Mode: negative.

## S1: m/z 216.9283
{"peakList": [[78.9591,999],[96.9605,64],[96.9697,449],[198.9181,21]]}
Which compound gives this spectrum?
Unknown. Retention time: 3.1 min. CE 60.

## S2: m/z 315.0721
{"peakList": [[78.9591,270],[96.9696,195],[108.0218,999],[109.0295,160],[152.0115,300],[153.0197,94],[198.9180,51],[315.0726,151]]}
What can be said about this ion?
Ion C13H15O9-, likely [M-H]- of C13H16O9; structure open. (p = 0.96). Retention time: 3.1 min. CE 60.
Annotated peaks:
- 108.0218 C6H4O2-•
- 109.0295 C6H5O2-
- 152.0115 C7H4O4-•
- 153.0197 C7H5O4-
- 315.0726 precursor
Candidates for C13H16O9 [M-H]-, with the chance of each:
- 15% gentisic acid 5-O-beta-glucoside, O=C(O)c1cc(OC2OC(CO)C(O)C(O)C2O)ccc1O
- 4% Protocatechuic acid 4-O-beta-glucoside, O=C(O)c1ccc(OC2OC(CO)C(O)C(O)C2O)c(O)c1
- 3% 2,3-dihydroxybenzoic acid 3-O-glucoside, O=C(O)c1cccc(OC2OC(CO)C(O)C(O)C2O)c1O
- 3% 2,5-dihydroxybenzoic acid 2-O-glucoside, O=C(O)c1cc(O)ccc1OC1OC(CO)C(O)C(O)C1O
- 75% something else

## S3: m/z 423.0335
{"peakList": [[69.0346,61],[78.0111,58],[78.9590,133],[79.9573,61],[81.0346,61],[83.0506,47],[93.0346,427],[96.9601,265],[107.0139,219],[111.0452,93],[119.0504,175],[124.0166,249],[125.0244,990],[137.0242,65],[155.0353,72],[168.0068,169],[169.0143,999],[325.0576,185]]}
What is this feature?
Ion C14H16O13P-, likely [M-H]- of C14H17O13P; structure open. Class: Organooxygen compounds. (p = 0.96). Retention time: 3.1 min. CE 60.
Annotated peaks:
- 69.0346 C4H5O-
- 78.9590 O3P-
- 81.0346 C5H5O-
- 83.0506 C5H7O-
- 93.0346 C6H5O-
- 111.0452 C6H7O2-
- 119.0504 C8H7O-
- 124.0166 C6H4O3-•
- 125.0244 C6H5O3-
- 137.0242 C7H5O3-
- 155.0353 C7H7O4-
- 168.0068 C7H4O5-•
- 169.0143 C7H5O5-
- 325.0576 C14H13O9-

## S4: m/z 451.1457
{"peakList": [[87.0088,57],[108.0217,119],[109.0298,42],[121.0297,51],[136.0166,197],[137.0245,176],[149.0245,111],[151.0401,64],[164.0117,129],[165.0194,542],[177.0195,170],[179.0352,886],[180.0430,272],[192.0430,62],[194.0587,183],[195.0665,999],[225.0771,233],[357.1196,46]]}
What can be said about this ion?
Composition C18H27O13-; not identified further. (p = 0.99). Retention time: 3.2 min. CE 60.
Annotated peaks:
- 87.0088 C3H3O3-
- 108.0217 C6H4O2-•
- 109.0298 C6H5O2-
- 121.0297 C7H5O2-
- 136.0166 C7H4O3-•
- 137.0245 C7H5O3-
- 149.0245 C8H5O3-
- 151.0401 C8H7O3-
- 165.0194 C8H5O4-
- 177.0195 C9H5O4-
- 179.0352 C9H7O4-
- 180.0430 C9H8O4-•
- 194.0587 C10H10O4-•
- 195.0665 C10H11O4-
- 225.0771 C11H13O5-
- 357.1196 C16H21O9-

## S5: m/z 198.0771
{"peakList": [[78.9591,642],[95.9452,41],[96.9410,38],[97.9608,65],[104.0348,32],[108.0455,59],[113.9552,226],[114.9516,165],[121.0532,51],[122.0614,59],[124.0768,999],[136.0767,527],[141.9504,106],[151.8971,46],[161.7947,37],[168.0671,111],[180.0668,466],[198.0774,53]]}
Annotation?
Ion C9H12NO4-, likely [M-H]- of C9H13NO4; structure open. (p = 0.95). Retention time: 3.3 min. CE 60.
Annotated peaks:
- 108.0455 C6H6NO-
- 122.0614 C7H8NO-
- 124.0768 C7H10NO-
- 136.0767 C8H10NO-
- 168.0671 C8H10NO3-
- 180.0668 C9H10NO3-
- 198.0774 precursor

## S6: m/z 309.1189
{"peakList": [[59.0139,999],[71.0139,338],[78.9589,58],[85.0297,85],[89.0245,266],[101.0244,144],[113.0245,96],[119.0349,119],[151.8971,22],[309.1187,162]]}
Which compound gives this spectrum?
Ion C12H21O9-, likely [M-H]- of C12H22O9; structure open. (p = 0.98). Retention time: 3.3 min. CE 60.
Annotated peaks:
- 59.0139 C2H3O2-
- 71.0139 C3H3O2-
- 85.0297 C4H5O2-
- 89.0245 C3H5O3-
- 101.0244 C4H5O3-
- 113.0245 C5H5O3-
- 119.0349 C4H7O4-
- 309.1187 precursor

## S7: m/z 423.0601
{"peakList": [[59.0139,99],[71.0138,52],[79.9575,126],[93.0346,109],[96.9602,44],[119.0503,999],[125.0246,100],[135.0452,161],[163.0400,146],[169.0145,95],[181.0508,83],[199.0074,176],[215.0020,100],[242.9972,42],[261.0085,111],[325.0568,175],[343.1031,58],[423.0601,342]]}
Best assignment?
Ion C15H19O12S-, likely [M-H]- of C15H20O12S; structure open. (p = 0.96). Retention time: 3.3 min. CE 60.
Annotated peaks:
- 59.0139 C2H3O2-
- 71.0138 C3H3O2-
- 93.0346 C6H5O-
- 96.9602 HO4S-
- 119.0503 C8H7O-
- 125.0246 C6H5O3-
- 135.0452 C8H7O2-
- 163.0400 C9H7O3-
- 169.0145 C7H5O5-
- 181.0508 C9H9O4-
- 199.0074 C8H7O4S-
- 215.0020 C8H7O5S-
- 242.9972 C9H7O6S-
- 261.0085 C9H9O7S-
- 325.0568 C14H13O9-
- 343.1031 C15H19O9-
- 423.0601 precursor
Candidates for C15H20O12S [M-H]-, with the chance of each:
- 10% O=C(O)C(Cc1ccc(OS(=O)(=O)O)cc1)OC1OC(CO)C(O)C(O)C1O (in silico)
- 6% O=C(OC1OC(CO)C(O)C(O)C1O)C(O)Cc1ccc(OS(=O)(=O)O)cc1 (in silico)
- 84% something else

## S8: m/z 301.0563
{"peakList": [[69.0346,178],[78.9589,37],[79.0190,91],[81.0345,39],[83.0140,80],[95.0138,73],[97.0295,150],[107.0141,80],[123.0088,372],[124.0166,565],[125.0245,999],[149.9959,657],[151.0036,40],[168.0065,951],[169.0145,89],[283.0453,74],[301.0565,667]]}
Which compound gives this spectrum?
Ion C12H13O9-, likely [M-H]- of C12H14O9; structure open. (p = 0.98). Retention time: 3.4 min. CE 60.
Annotated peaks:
- 69.0346 C4H5O-
- 79.0190 C5H3O-
- 83.0140 C4H3O2-
- 95.0138 C5H3O2-
- 97.0295 C5H5O2-
- 124.0166 C6H4O3-•
- 125.0245 C6H5O3-
- 168.0065 C7H4O5-•
- 169.0145 C7H5O5-
- 283.0453 C12H11O8-
- 301.0565 precursor

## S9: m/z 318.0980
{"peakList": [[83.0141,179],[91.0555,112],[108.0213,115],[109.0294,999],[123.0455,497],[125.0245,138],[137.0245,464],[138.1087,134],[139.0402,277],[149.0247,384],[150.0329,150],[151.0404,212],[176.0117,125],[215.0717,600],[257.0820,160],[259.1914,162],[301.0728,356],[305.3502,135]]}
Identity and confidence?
Ion C16H16NO6-, likely [M-H]- of C16H17NO6; structure open. (p = 0.82). Retention time: 3.4 min. CE 60.
Annotated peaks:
- 83.0141 C4H3O2-
- 91.0555 C7H7-
- 108.0213 C6H4O2-•
- 109.0294 C6H5O2-
- 123.0455 C7H7O2-
- 125.0245 C6H5O3-
- 137.0245 C7H5O3-
- 139.0402 C7H7O3-
- 149.0247 C8H5O3-
- 150.0329 C8H6O3-•
- 151.0404 C8H7O3-
- 215.0717 C13H11O3-
- 257.0820 C15H13O4-
- 301.0728 C16H13O6-

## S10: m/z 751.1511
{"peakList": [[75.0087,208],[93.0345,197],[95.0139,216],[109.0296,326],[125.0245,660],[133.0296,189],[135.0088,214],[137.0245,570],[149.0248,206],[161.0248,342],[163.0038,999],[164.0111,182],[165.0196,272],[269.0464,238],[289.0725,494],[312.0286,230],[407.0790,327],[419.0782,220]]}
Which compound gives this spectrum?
Composition C36H31O18-; not identified further. (p = 0.93). Retention time: 3.4 min. CE 60.
Annotated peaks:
- 75.0087 C2H3O3-
- 93.0345 C6H5O-
- 95.0139 C5H3O2-
- 109.0296 C6H5O2-
- 125.0245 C6H5O3-
- 133.0296 C8H5O2-
- 137.0245 C7H5O3-
- 149.0248 C8H5O3-
- 161.0248 C9H5O3-
- 165.0196 C8H5O4-
- 269.0464 C15H9O5-
- 289.0725 C15H13O6-
- 419.0782 C23H15O8-

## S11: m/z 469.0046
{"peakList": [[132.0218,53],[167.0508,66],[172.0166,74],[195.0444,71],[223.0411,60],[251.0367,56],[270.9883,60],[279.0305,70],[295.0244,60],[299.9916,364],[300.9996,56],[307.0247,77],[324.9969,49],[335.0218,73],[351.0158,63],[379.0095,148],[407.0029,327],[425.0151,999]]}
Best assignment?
Ion C21H9O13-, likely [M-H]- of C21H10O13; structure open. (p = 0.98). Retention time: 3.5 min. CE 60.
Candidates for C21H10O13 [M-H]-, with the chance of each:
- 44% Flavogallonic acid, O=C(O)c1cc(O)c(O)c(O)c1-c1c(O)c(O)c2oc(=O)c3cc(O)c(O)c4oc(=O)c1c2c43
- 8% Valoneic acid dilactone, O=C(O)c1cc(O)c(O)c(O)c1Oc1cc2c(=O)oc3c(O)c(O)cc4c(=O)oc(c1O)c2c34
- 48% something else

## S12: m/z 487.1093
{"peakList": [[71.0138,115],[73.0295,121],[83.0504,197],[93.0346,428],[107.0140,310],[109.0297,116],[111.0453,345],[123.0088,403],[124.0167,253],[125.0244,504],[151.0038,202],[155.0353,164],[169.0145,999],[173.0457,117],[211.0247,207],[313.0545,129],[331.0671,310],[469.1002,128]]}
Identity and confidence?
Ion C20H23O14-, likely [M-H]- of C20H24O14; structure open. (p = 0.99). Retention time: 3.5 min. CE 60.
Annotated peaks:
- 71.0138 C3H3O2-
- 73.0295 C3H5O2-
- 83.0504 C5H7O-
- 93.0346 C6H5O-
- 109.0297 C6H5O2-
- 111.0453 C6H7O2-
- 124.0167 C6H4O3-•
- 125.0244 C6H5O3-
- 155.0353 C7H7O4-
- 169.0145 C7H5O5-
- 173.0457 C7H9O5-
- 211.0247 C9H7O6-
- 331.0671 C13H15O10-
- 469.1002 C20H21O13-

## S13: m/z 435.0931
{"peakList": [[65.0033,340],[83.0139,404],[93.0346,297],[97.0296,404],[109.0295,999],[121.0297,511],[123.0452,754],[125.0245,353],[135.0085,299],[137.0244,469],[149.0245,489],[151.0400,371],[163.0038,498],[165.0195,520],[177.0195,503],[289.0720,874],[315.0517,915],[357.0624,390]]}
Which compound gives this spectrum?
Ion C20H19O11-, likely [M-H]- of C20H20O11; structure open. (p = 0.99). Retention time: 3.5 min. CE 60.
Annotated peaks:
- 65.0033 C4HO-
- 83.0139 C4H3O2-
- 93.0346 C6H5O-
- 97.0296 C5H5O2-
- 109.0295 C6H5O2-
- 121.0297 C7H5O2-
- 123.0452 C7H7O2-
- 125.0245 C6H5O3-
- 137.0244 C7H5O3-
- 149.0245 C8H5O3-
- 151.0400 C8H7O3-
- 165.0195 C8H5O4-
- 177.0195 C9H5O4-
- 289.0720 C15H13O6-
- 315.0517 C16H11O7-
- 357.0624 C18H13O8-

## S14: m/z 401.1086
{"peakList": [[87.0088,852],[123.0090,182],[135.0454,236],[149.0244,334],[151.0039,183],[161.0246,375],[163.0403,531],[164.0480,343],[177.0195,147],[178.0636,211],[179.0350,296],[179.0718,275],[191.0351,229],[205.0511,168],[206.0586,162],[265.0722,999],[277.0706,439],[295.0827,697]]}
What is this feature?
Composition C17H21O11-; not identified further. (p = 0.95). Retention time: 3.5 min. CE 60.
Annotated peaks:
- 87.0088 C3H3O3-
- 135.0454 C8H7O2-
- 149.0244 C8H5O3-
- 161.0246 C9H5O3-
- 163.0403 C9H7O3-
- 164.0480 C9H8O3-•
- 177.0195 C9H5O4-
- 178.0636 C10H10O3-•
- 179.0350 C9H7O4-
- 179.0718 C10H11O3-
- 191.0351 C10H7O4-
- 205.0511 C11H9O4-
- 206.0586 C11H10O4-•
- 265.0722 C13H13O6-
- 295.0827 C14H15O7-

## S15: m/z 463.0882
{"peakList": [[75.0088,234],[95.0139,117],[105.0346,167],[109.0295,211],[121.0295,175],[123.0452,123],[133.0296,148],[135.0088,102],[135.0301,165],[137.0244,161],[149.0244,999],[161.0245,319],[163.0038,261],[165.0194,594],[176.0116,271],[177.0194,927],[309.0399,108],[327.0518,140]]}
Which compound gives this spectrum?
Ion C21H19O12-, likely [M-H]- of C21H20O12; structure open. (p = 0.80). Retention time: 3.5 min. CE 60.
Annotated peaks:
- 75.0088 C2H3O3-
- 95.0139 C5H3O2-
- 105.0346 C7H5O-
- 109.0295 C6H5O2-
- 121.0295 C7H5O2-
- 123.0452 C7H7O2-
- 133.0296 C8H5O2-
- 135.0301 C4H7O5-
- 137.0244 C7H5O3-
- 149.0244 C8H5O3-
- 161.0245 C9H5O3-
- 165.0194 C8H5O4-
- 177.0194 C9H5O4-
- 309.0399 C17H9O6-
- 327.0518 C17H11O7-

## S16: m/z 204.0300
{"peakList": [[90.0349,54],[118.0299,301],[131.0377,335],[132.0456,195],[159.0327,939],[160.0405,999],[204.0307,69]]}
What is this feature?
Ion C10H6NO4-, likely [M-H]- of C10H7NO4; structure open. (p = 0.95). Retention time: 3.6 min. CE 60.
Annotated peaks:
- 90.0349 C6H4N-
- 118.0299 C7H4NO-
- 131.0377 C8H5NO-•
- 132.0456 C8H6NO-
- 159.0327 C9H5NO2-•
- 160.0405 C9H6NO2-
- 204.0307 precursor

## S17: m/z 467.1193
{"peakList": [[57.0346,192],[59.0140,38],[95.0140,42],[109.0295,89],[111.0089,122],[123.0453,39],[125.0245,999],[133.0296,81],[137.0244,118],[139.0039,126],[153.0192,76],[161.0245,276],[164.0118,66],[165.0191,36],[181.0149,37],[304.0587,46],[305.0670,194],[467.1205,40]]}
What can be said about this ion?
Ion C21H23O12-, likely [M-H]- of C21H24O12; structure open. (p = 0.98). Retention time: 3.6 min. CE 60.
Annotated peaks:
- 57.0346 C3H5O-
- 95.0140 C5H3O2-
- 109.0295 C6H5O2-
- 111.0089 C5H3O3-
- 125.0245 C6H5O3-
- 133.0296 C8H5O2-
- 137.0244 C7H5O3-
- 153.0192 C7H5O4-
- 161.0245 C9H5O3-
- 305.0670 C15H13O7-
- 467.1205 precursor
Candidates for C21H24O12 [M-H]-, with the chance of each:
- 10% OCC1OC(Oc2c(O)cc(O)c3c2OC(c2ccc(O)c(O)c2)C(O)C3)C(O)C(O)C1O
- 5% OCC1OC(Oc2c(O)cc3c(c2O)CC(O)C(c2ccc(O)c(O)c2)O3)C(O)C(O)C1O
- 85% something else

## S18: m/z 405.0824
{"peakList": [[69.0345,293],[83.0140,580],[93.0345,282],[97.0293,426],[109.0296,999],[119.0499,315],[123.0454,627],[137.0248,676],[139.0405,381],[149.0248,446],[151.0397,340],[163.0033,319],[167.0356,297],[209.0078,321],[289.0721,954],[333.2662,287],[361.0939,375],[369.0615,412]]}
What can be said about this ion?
Ion C19H17O10-, likely [M-H]- of C19H18O10; structure open. (p = 0.96). Retention time: 3.6 min. CE 60.
Annotated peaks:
- 69.0345 C4H5O-
- 83.0140 C4H3O2-
- 93.0345 C6H5O-
- 97.0293 C5H5O2-
- 109.0296 C6H5O2-
- 119.0499 C8H7O-
- 123.0454 C7H7O2-
- 137.0248 C7H5O3-
- 139.0405 C7H7O3-
- 149.0248 C8H5O3-
- 151.0397 C8H7O3-
- 167.0356 C8H7O4-
- 289.0721 C15H13O6-
- 361.0939 C18H17O8-
- 369.0615 C19H13O8-
Candidates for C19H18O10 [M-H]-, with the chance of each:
- 7% COC(=O)Oc1cc(OC(=O)OC)c2c(c1)OC(c1ccc(O)c(O)c1)C(O)C2
- 5% O=C(O)CC(OC1Cc2c(O)cc(O)cc2OC1c1ccc(O)c(O)c1)C(=O)O
- 5% O=C(O)CC(O)C(=O)OC1Cc2c(O)cc(O)cc2OC1c1ccc(O)c(O)c1
- 4% COC(=O)Oc1ccc(C2Oc3cc(O)cc(O)c3CC2O)cc1OC(=O)OC
- 79% something else

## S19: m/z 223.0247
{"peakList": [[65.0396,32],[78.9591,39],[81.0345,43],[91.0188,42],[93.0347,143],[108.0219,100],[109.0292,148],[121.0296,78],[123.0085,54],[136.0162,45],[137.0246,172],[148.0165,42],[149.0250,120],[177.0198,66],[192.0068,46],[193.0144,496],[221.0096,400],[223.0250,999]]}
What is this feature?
Composition C10H7O6-; not identified further. (p = 1.00). Retention time: 3.6 min. CE 60.
Annotated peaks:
- 93.0347 C6H5O-
- 108.0219 C6H4O2-•
- 109.0292 C6H5O2-
- 121.0296 C7H5O2-
- 137.0246 C7H5O3-
- 149.0250 C8H5O3-
- 177.0198 C9H5O4-
- 193.0144 C9H5O5-
- 223.0250 precursor

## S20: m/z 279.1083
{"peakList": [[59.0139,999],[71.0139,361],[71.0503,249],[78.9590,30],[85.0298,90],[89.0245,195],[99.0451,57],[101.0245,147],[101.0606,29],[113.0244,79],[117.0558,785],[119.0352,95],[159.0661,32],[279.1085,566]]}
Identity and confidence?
Ion C11H19O8-, likely [M-H]- of C11H20O8; structure open. (p = 0.96). Retention time: 3.7 min. CE 60.
Annotated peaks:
- 59.0139 C2H3O2-
- 71.0139 C3H3O2-
- 71.0503 C4H7O-
- 85.0298 C4H5O2-
- 89.0245 C3H5O3-
- 99.0451 C5H7O2-
- 101.0245 C4H5O3-
- 113.0244 C5H5O3-
- 117.0558 C5H9O3-
- 119.0352 C4H7O4-
- 279.1085 precursor

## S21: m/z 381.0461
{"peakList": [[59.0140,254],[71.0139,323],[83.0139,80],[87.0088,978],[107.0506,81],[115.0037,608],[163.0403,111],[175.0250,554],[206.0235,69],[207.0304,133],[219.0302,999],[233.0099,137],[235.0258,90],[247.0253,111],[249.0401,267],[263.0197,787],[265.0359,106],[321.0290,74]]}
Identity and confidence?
Ion C16H13O11-, likely [M-H]- of C16H14O11; structure open. (p = 0.84). Retention time: 3.7 min. CE 60.
Annotated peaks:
- 59.0140 C2H3O2-
- 71.0139 C3H3O2-
- 83.0139 C4H3O2-
- 87.0088 C3H3O3-
- 107.0506 C7H7O-
- 115.0037 C4H3O4-
- 163.0403 C9H7O3-
- 175.0250 C6H7O6-
- 207.0304 C10H7O5-
- 219.0302 C11H7O5-
- 235.0258 C11H7O6-
- 247.0253 C12H7O6-
- 249.0401 C12H9O6-
- 263.0197 C12H7O7-
- 265.0359 C12H9O7-

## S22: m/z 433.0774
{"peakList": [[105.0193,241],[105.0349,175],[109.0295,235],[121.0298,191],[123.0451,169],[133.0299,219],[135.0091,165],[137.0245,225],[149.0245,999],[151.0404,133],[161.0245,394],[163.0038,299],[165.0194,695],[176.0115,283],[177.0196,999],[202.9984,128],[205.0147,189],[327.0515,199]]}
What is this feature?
Ion C20H17O11-, likely [M-H]- of C20H18O11; structure open. (p = 0.94). Retention time: 3.7 min. CE 60.
Annotated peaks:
- 105.0193 C3H5O4-
- 105.0349 C7H5O-
- 109.0295 C6H5O2-
- 121.0298 C7H5O2-
- 123.0451 C7H7O2-
- 133.0299 C8H5O2-
- 137.0245 C7H5O3-
- 149.0245 C8H5O3-
- 151.0404 C8H7O3-
- 161.0245 C9H5O3-
- 165.0194 C8H5O4-
- 177.0196 C9H5O4-
- 327.0515 C17H11O7-

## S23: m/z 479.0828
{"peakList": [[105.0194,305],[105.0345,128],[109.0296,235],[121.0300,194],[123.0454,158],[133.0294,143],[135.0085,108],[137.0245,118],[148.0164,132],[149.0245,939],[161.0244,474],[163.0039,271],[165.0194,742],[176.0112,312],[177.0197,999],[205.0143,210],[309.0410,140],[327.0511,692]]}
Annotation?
Best ion formula, uncertain: C21H19O13-. (p = 0.82). Retention time: 3.7 min. CE 60.
Annotated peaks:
- 105.0194 C3H5O4-
- 105.0345 C7H5O-
- 109.0296 C6H5O2-
- 121.0300 C7H5O2-
- 123.0454 C7H7O2-
- 133.0294 C8H5O2-
- 137.0245 C7H5O3-
- 149.0245 C8H5O3-
- 161.0244 C9H5O3-
- 165.0194 C8H5O4-
- 177.0197 C9H5O4-
- 309.0410 C17H9O6-
- 327.0511 C17H11O7-

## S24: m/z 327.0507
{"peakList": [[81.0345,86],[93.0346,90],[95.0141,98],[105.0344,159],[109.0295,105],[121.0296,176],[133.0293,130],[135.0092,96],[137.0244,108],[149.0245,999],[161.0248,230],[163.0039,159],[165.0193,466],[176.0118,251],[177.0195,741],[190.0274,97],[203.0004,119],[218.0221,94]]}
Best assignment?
Composition C17H11O7-; not identified further. (p = 1.00) Possibly an in-source product of S22. Retention time: 3.7 min. CE 60.
Annotated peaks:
- 81.0345 C5H5O-
- 93.0346 C6H5O-
- 95.0141 C5H3O2-
- 105.0344 C7H5O-
- 109.0295 C6H5O2-
- 121.0296 C7H5O2-
- 133.0293 C8H5O2-
- 137.0244 C7H5O3-
- 149.0245 C8H5O3-
- 161.0248 C9H5O3-
- 165.0193 C8H5O4-
- 177.0195 C9H5O4-

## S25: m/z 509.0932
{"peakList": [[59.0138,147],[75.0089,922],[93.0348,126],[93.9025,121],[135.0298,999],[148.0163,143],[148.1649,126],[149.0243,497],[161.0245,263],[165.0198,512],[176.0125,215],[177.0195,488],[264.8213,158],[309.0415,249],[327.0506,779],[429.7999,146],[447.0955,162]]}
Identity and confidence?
Best ion formula, uncertain: C22H21O14-. (p = 0.83). Retention time: 3.7 min. CE 60.
Annotated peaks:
- 59.0138 C2H3O2-
- 75.0089 C2H3O3-
- 93.0348 C6H5O-
- 135.0298 C4H7O5-
- 149.0243 C8H5O3-
- 161.0245 C9H5O3-
- 165.0198 C8H5O4-
- 177.0195 C9H5O4-
- 309.0415 C17H9O6-
- 327.0506 C17H11O7-

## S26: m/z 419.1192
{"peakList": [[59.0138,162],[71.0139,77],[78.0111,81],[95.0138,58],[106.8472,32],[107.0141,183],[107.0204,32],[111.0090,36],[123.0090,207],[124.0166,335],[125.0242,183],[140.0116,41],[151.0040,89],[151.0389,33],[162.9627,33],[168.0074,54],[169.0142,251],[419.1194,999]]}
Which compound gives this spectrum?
Composition C17H23O12-; not identified further. (p = 1.00). Retention time: 3.7 min. CE 60.
Annotated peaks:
- 59.0138 C2H3O2-
- 71.0139 C3H3O2-
- 95.0138 C5H3O2-
- 111.0090 C5H3O3-
- 124.0166 C6H4O3-•
- 125.0242 C6H5O3-
- 140.0116 C6H4O4-•
- 168.0074 C7H4O5-•
- 169.0142 C7H5O5-
- 419.1194 precursor

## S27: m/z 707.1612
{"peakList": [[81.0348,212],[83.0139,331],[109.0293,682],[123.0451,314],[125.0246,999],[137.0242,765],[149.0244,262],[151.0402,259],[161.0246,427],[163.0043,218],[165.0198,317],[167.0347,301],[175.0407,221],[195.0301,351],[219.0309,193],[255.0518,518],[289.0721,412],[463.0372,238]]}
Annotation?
Composition C35H31O16-; not identified further. (p = 0.92). Retention time: 3.8 min. CE 60.
Annotated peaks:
- 81.0348 C5H5O-
- 83.0139 C4H3O2-
- 109.0293 C6H5O2-
- 123.0451 C7H7O2-
- 125.0246 C6H5O3-
- 137.0242 C7H5O3-
- 149.0244 C8H5O3-
- 151.0402 C8H7O3-
- 161.0246 C9H5O3-
- 165.0198 C8H5O4-
- 167.0347 C8H7O4-
- 175.0407 C10H7O3-
- 195.0301 C9H7O5-
- 219.0309 C11H7O5-
- 255.0518 C11H11O7-
- 289.0721 C15H13O6-
- 463.0372 C16H15O16-

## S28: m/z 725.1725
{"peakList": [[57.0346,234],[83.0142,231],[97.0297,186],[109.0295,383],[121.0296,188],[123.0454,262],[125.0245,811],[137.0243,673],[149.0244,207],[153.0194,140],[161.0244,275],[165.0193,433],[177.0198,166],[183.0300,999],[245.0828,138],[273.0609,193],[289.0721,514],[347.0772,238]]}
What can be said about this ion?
Best ion formula, uncertain: C35H33O17-. (p = 0.81). Retention time: 3.8 min. CE 60.
Annotated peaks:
- 57.0346 C3H5O-
- 83.0142 C4H3O2-
- 97.0297 C5H5O2-
- 109.0295 C6H5O2-
- 121.0296 C7H5O2-
- 123.0454 C7H7O2-
- 125.0245 C6H5O3-
- 137.0243 C7H5O3-
- 149.0244 C8H5O3-
- 153.0194 C7H5O4-
- 161.0244 C9H5O3-
- 165.0193 C8H5O4-
- 177.0198 C9H5O4-
- 183.0300 C8H7O5-
- 245.0828 C14H13O4-
- 273.0609 C11H13O8-
- 289.0721 C15H13O6-
- 347.0772 C17H15O8-

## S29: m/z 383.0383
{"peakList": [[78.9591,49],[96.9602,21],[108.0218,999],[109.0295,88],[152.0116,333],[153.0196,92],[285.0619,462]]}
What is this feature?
Best formula C12H17O12P as [M-H]-; not identified further. Retention time: 3.8 min. CE 60.
Annotated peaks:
- 78.9591 O3P-
- 108.0218 C6H4O2-•
- 109.0295 C6H5O2-
- 152.0116 C7H4O4-•
- 153.0196 C7H5O4-
- 285.0619 C12H13O8-

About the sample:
Organism or sample type: Quercus ilex
Mass spectrometer: Thermo Q Exactive Orbitrap
Run details: time: day 12; material: leaf; method: negative mode; treatment: control (watered, not inoculated); chromatography: Reversed phase; ACQUITY UPLC BEH C18 (100 x 2.1mm,1.7um)
Title: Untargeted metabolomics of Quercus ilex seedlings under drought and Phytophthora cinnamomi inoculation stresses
